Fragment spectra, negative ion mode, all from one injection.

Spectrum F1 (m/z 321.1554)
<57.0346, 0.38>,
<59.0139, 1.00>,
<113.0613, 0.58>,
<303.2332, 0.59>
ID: Ion formula C14H25O8-; adduct and structure open. Confidence 0.92. RT 2.1 min. Collision energy 30.
Annotated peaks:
  113.0613 = C6H9O2-
  59.0139 = C2H3O2-
  57.0346 = C3H5O-

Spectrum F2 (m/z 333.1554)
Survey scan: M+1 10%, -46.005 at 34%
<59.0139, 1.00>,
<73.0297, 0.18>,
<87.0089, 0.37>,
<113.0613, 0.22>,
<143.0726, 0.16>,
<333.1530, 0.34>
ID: Ion formula probably C15H25O8-. Confidence 0.62. RT 2.1 min. Collision energy 30.
Annotated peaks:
  333.1530 = C15H25O8- (precursor)
  113.0613 = C6H9O2-
  87.0089 = C3H3O3-
  73.0297 = C3H5O2-
  59.0139 = C2H3O2-

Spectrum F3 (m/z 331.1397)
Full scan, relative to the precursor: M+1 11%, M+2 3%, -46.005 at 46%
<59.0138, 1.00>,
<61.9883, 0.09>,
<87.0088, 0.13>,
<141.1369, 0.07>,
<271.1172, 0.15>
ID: Ion formula C15H23O8-; adduct and structure open. Confidence 0.99. RT 2.1 min. Collision energy 30.
Annotated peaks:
  87.0088 = C3H3O3-
  59.0138 = C2H3O2-

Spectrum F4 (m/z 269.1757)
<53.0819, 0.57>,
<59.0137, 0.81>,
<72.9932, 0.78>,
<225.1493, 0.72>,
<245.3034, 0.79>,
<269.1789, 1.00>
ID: Ion formula C15H25O4-; adduct and structure open. Confidence 0.93. RT 2.1 min. Collision energy 30.
Annotated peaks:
  269.1789 = C15H25O4- (precursor)
  225.1493 = C13H21O3-
  72.9932 = C2HO3-
  59.0137 = C2H3O2-

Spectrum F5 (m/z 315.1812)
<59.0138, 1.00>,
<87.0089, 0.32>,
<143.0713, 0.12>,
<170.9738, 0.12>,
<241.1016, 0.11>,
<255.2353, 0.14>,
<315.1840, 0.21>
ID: Ion formula C16H27O6-; adduct and structure open. Confidence 0.99. RT 2.1 min. Collision energy 30.
Annotated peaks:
  315.1840 = C16H27O6- (precursor)
  143.0713 = C7H11O3-
  87.0089 = C3H3O3-
  59.0138 = C2H3O2-

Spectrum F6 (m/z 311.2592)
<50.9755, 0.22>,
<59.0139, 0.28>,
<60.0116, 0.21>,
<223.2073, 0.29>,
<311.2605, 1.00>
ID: Ion formula C19H35O3-; adduct and structure open. Confidence 0.96. RT 2.1 min. Collision energy 30.
Annotated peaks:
  311.2605 = C19H35O3- (precursor)
  223.2073 = C15H27O-
  59.0139 = C2H3O2-

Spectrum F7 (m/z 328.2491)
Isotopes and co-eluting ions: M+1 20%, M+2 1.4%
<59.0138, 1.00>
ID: Ion formula C18H34NO4-; adduct and structure open. Confidence 0.97. RT 2.1 min. Collision energy 30.
Annotated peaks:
  59.0138 = C2H3O2-

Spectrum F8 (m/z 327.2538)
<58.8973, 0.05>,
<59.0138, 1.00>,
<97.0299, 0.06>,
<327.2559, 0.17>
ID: Ion formula C19H35O4-; adduct and structure open. Confidence 0.98. RT 2.1 min. Collision energy 30.
Annotated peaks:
  327.2559 = C19H35O4- (precursor)
  97.0299 = C5H5O2-
  59.0138 = C2H3O2-

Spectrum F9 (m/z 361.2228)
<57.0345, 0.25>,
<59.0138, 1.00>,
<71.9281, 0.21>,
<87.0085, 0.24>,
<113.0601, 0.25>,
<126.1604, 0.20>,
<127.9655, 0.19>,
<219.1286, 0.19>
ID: Ion formula C18H33O7-; adduct and structure open. Confidence 0.99. RT 2.1 min. Collision energy 30.
Annotated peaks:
  113.0601 = C6H9O2-
  87.0085 = C3H3O3-
  59.0138 = C2H3O2-
  57.0345 = C3H5O-

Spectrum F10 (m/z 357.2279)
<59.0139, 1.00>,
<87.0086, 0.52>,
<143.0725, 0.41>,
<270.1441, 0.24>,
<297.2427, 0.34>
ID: Ion formula C19H33O6-; adduct and structure open. Confidence 0.90. RT 2.1 min. Collision energy 30.
Annotated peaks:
  87.0086 = C3H3O3-
  59.0139 = C2H3O2-

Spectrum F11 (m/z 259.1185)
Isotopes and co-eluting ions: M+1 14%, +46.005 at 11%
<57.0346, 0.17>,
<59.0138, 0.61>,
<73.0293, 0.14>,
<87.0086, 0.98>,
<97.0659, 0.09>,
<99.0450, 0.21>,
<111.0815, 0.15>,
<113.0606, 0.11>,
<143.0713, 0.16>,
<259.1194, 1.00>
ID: Ion formula C12H19O6-; adduct and structure open. Confidence 0.99. RT 2.1 min. Collision energy 30.
Annotated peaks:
  259.1194 = C12H19O6- (precursor)
  143.0713 = C7H11O3-
  113.0606 = C6H9O2-
  111.0815 = C7H11O-
  99.0450 = C5H7O2-
  97.0659 = C6H9O-
  87.0086 = C3H3O3-
  73.0293 = C3H5O2-
  59.0138 = C2H3O2-
  57.0346 = C3H5O-

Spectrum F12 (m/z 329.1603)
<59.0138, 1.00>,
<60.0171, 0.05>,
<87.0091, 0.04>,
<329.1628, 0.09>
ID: Ion formula C16H25O7-; adduct and structure open. Another ion of the same compound would help confirm this. Confidence 0.94. RT 2.2 min. Collision energy 30.
Annotated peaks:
  329.1628 = C16H25O7- (precursor)
  87.0091 = C3H3O3-
  59.0138 = C2H3O2-

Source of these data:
Sample origin: Caenorhabditis elegans
MS platform: Thermo Orbitrap ID-X Tribrid
Study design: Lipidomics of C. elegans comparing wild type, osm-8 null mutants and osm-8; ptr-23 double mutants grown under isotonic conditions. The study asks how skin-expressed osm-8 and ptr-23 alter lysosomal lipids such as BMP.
This injection: material: whole worms (day 1 adults); time: day 1 adult; genotype: osm-8(dr170) ptr-23(dr180) double mutant; method: negative mode lipidomics, C18; medium: NGM plates with OP50, 51 mM NaCl
Dataset: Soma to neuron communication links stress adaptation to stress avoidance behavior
